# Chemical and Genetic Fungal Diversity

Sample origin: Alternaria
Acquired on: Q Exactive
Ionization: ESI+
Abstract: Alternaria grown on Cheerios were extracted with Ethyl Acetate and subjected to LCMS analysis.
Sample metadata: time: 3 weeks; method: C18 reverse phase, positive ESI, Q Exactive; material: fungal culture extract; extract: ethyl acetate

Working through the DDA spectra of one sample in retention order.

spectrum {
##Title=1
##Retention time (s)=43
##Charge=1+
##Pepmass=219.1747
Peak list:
(57.070,122) <C4H9+>
(95.085,112) <C7H11+>
(105.070,137) <C8H9+>
(109.101,148) <C8H13+>
(113.060,160)
(119.086,107) <C9H11+>
(120.058,250) <C8H8O+•>
(121.101,126)
(136.062,362)
(145.101,190) <C11H13+ (loss of C4H10O)>
(156.011,202)
(159.117,289) <C12H15+ (loss of C3H8O)>
(161.132,160) <C12H17+ (loss of C3H6O)>
(174.022,152)
(191.070,112)
(201.164,411) <C15H21+ (loss of H2O)>
(202.017,205)
(219.174,999) <C15H23O+ (precursor)>
}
The ion is C15H23O+. Confidence 0.99.

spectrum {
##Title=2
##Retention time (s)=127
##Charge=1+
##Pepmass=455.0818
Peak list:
(95.049,36)
(121.028,999) <C7H5O2+>
(122.032,49)
(133.065,44) <C9H9O+>
(215.018,44) <C8H7O7+>
(218.977,89)
(231.013,148) <C8H7O8+>
(236.987,52) <C6H5O10+>
(249.024,138) <C8H9O9+>
(259.008,112) <C9H7O9+>
(277.019,148) <C9H9O10+>
(351.034,89) <C15H11O10+>
(363.071,45) <C17H15O9+ (loss of C2H4O4)>
(369.046,34)
(381.081,48) <C17H17O10+ (loss of C2H2O3)>
(409.076,85) <C18H17O11+ (loss of CH2O2)>
(413.266,125)
(414.270,45)
}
Precursor ion composition C19H19O13+; no structure assigned.

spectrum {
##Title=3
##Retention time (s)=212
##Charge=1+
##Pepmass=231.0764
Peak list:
(72.081,80)
(130.065,142) <C9H8N+>
(144.081,32)
(146.060,32)
(155.036,53)
(159.092,219) <C10H11N2+ (loss of C2O3)>
(175.075,34)
(185.071,999) <C11H9N2O+ (loss of CH2O2)>
(186.074,49)
(188.070,55) <C11H10NO2+ (loss of HNCO)>
(203.069,147)
(213.066,39)
(214.086,269)
(231.076,536) <C12H11N2O3+ (precursor)>
}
The ion is C12H11N2O3+. Confidence 0.96.

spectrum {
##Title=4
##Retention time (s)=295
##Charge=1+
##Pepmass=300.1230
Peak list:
(107.049,52) <C7H7O+>
(132.044,416) <C8H6NO+>
(135.080,62) <C9H11O+>
(150.055,999) <C8H8NO2+>
(151.059,44)
(282.076,134)
}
Ion C17H18NO4+, likely [M+H]+ of C17H17NO4; structure open. Confidence 0.86.

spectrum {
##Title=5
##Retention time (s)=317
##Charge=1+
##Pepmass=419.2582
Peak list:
(74.060,132)
(107.086,312) <C8H11+>
(109.101,140) <C8H13+>
(120.066,236)
(135.117,244) <C10H15+>
(197.133,202) <C15H17+>
(211.148,187) <C16H19+>
(221.133,233) <C17H17+>
(225.128,198) <C16H17O+>
(239.143,745) <C17H19O+>
(265.159,697) <C19H21O+>
(266.165,180)
(271.205,124) <C19H27O+>
(272.209,184)
(273.212,242)
(375.268,317) <C27H35O+ (loss of CO2)>
(400.240,126) <C28H32O2+•>
(419.258,999) <C28H35O3+ (precursor)>
}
Ion formula probably C28H35O3+. Confidence 0.88.

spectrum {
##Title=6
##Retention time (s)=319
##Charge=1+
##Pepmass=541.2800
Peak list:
(69.070,61) <C5H9+>
(97.065,48) <C6H9O+>
(107.086,61) <C8H11+>
(109.101,70) <C8H13+>
(159.117,67) <C12H15+>
(173.096,56) <C12H13O+>
(223.148,56) <C17H19+>
(225.128,51) <C16H17O+>
(239.143,92) <C17H19O+>
(247.148,60) <C19H19+>
(265.159,231) <C19H21O+>
(266.166,91) <C19H22O+•>
(267.174,58) <C19H23O+>
(375.269,92) <C27H35O+>
(419.258,191) <C28H35O3+>
(437.268,60) <C28H37O4+>
(467.242,49) <C28H35O6+ (loss of C3H6O2)>
(541.282,999) <C31H41O8+ (precursor)>
}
Formula only (level 4): ion C31H41O8+; adduct uncertain.

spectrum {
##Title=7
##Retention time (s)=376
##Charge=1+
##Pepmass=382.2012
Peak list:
(56.050,85) <C3H6N+>
(81.070,43) <C6H9+>
(95.086,35)
(98.060,51) <C5H8NO+>
(107.049,32)
(109.101,38)
(121.032,74)
(135.080,269) <C9H11O+>
(150.055,63) <C8H8NO2+>
(161.096,58) <C11H13O+>
(173.096,114) <C12H13O+>
(177.052,100)
(191.107,999) <C12H15O2+>
(192.065,43) <C10H10NO3+>
(192.111,78)
(229.157,100)
(232.133,79) <C14H18NO2+>
(382.201,570) <C23H28NO4+ (precursor)>
}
The ion is C23H28NO4+. Class: Benzene and substituted derivatives. Confidence 0.96.

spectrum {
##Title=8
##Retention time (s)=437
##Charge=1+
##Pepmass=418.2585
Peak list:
(81.070,93) <C6H9+>
(84.044,143) <C4H6NO+>
(95.086,98) <C7H11+>
(121.028,97) <C7H5O2+>
(121.101,87)
(152.071,118) <C8H10NO2+>
(178.086,413) <C10H12NO2+>
(196.097,999) <C10H14NO3+>
(201.164,204) <C15H21+>
(229.195,145) <C17H25+>
(312.253,97)
(356.221,110) <C22H30NO3+ (loss of C2H6O2)>
(357.240,176)
(372.253,108) <C23H34NO3+ (loss of CH2O2)>
(382.237,106) <C24H32NO3+ (loss of 2 H2O)>
(399.274,89)
(400.248,890) <C24H34NO4+ (loss of H2O)>
(401.251,192)
}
Ion formula probably C24H36NO5+. Confidence 0.52.

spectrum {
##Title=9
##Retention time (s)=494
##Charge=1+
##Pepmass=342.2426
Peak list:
(57.070,97) <C4H9+>
(67.054,108) <C5H7+>
(69.070,136) <C5H9+>
(81.070,999) <C6H9+>
(83.086,78) <C6H11+>
(86.060,108) <C4H8NO+>
(93.070,184) <C7H9+>
(95.086,413) <C7H11+>
(107.086,181) <C8H11+>
(109.101,595) <C8H13+>
(120.044,993) <C7H6NO+>
(121.101,518)
(123.117,193) <C9H15+>
(135.117,151) <C10H15+>
(137.133,103) <C10H17+>
(138.055,792) <C7H8NO2+>
(149.133,283) <C11H17+>
(163.076,106) <C10H11O2+>
}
The ion is C22H32NO2+. Class: Prenol lipids. Confidence 1.00.

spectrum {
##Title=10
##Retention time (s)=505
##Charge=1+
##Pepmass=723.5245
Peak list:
(69.070,40)
(81.070,35)
(83.086,33)
(89.060,177) <C4H9O2+>
(95.086,41) <C7H11+>
(133.086,116) <C6H13O3+>
(306.279,245)
(308.295,81)
(309.279,999) <C20H37O2+>
(310.282,132)
(313.274,30)
}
The ion is C38H75O12+. Confidence 0.97.

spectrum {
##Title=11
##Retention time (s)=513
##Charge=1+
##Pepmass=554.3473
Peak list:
(81.070,110) <C6H9+>
(105.070,198) <C8H9+>
(107.086,154) <C8H11+>
(109.101,100) <C8H13+>
(119.086,99) <C9H11+>
(137.096,170) <C9H13O+>
(145.101,266) <C11H13+>
(159.117,122) <C12H15+>
(178.086,409) <C10H12NO2+>
(201.164,999) <C15H21+>
(270.279,101) <C17H36NO+>
(311.294,106) <C20H39O2+>
(314.175,110) <C19H24NO3+>
(326.212,95) <C21H28NO2+>
(382.238,314) <C24H32NO3+>
(518.326,107) <C33H44NO4+ (loss of 2 H2O)>
(536.337,208) <C33H46NO5+ (loss of H2O)>
(554.346,113) <C33H48NO6+ (precursor)>
}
Level 4: C33H48NO6+.

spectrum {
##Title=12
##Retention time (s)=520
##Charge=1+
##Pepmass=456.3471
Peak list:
(69.070,143) <C5H9+>
(81.070,99) <C6H9+>
(95.086,58) <C7H11+>
(99.081,77) <C6H11O+>
(109.101,62) <C8H13+>
(115.075,94) <C6H11O2+>
(116.107,62) <C6H14NO+>
(121.101,71)
(123.117,57) <C9H15+>
(161.133,63) <C12H17+>
(253.195,186) <C19H25+>
(271.206,210) <C19H27O+>
(283.242,172) <C21H31+>
(379.300,64) <C27H39O+ (loss of C2H7NO2)>
(397.310,258) <C27H41O2+ (loss of C2H5NO)>
(415.320,999) <C27H43O3+ (loss of C2H3N)>
(416.324,175)
(456.347,306) <C29H46NO3+ (precursor)>
}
Ion formula probably C29H46NO3+. Confidence 0.55.

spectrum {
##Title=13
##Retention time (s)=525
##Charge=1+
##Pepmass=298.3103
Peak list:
(57.070,67) <C4H9+>
(67.054,50) <C5H7+>
(69.070,64) <C5H9+>
(71.086,82) <C5H11+>
(81.070,109) <C6H9+>
(83.086,51) <C6H11+>
(95.086,116) <C7H11+>
(97.101,68) <C7H13+>
(99.080,49) <C6H11O+>
(102.091,38) <C5H12NO+>
(109.101,76) <C8H13+>
(123.117,40) <C9H15+>
(135.117,43) <C10H15+>
(256.264,318) <C16H34NO+ (loss of C3H6)>
(257.268,101)
(279.232,68)
(280.236,43)
(298.310,999) <C19H40NO+ (precursor)>
}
The ion is C19H40NO+. Confidence 0.98.

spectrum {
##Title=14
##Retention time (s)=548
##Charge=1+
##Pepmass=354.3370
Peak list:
(57.070,109) <C4H9+>
(67.054,100) <C5H7+>
(69.070,81) <C5H9+>
(71.086,80) <C5H11+>
(81.070,181) <C6H9+>
(88.076,999) <C4H10NO+>
(93.070,67) <C7H9+>
(95.086,168) <C7H11+>
(97.101,76) <C7H13+>
(109.101,114) <C8H13+>
(121.101,80)
(123.117,77) <C9H15+>
(135.117,70) <C10H15+>
(261.221,152)
(308.900,192)
(312.326,776) <C20H42NO+ (loss of C2H2O)>
(313.329,270)
(354.336,830) <C22H44NO2+ (precursor)>
}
The ion is C22H44NO2+. Confidence 0.98.

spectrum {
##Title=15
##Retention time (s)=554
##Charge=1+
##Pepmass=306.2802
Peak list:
(55.055,13) <C4H7+>
(57.070,98) <C4H9+>
(67.054,13) <C5H7+>
(69.070,24) <C5H9+>
(71.086,109) <C5H11+>
(81.070,19) <C6H9+>
(83.086,14) <C6H11+>
(95.086,19) <C7H11+>
(98.060,33) <C5H8NO+>
(109.101,11) <C8H13+>
(196.974,26)
(214.985,22)
(219.990,94)
(221.986,27)
(238.001,51)
(239.996,12)
(261.017,38)
(306.279,999) <C20H36NO+ (precursor)>
}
The ion is C20H36NO+. May be an in-source fragment. Confidence 0.98.
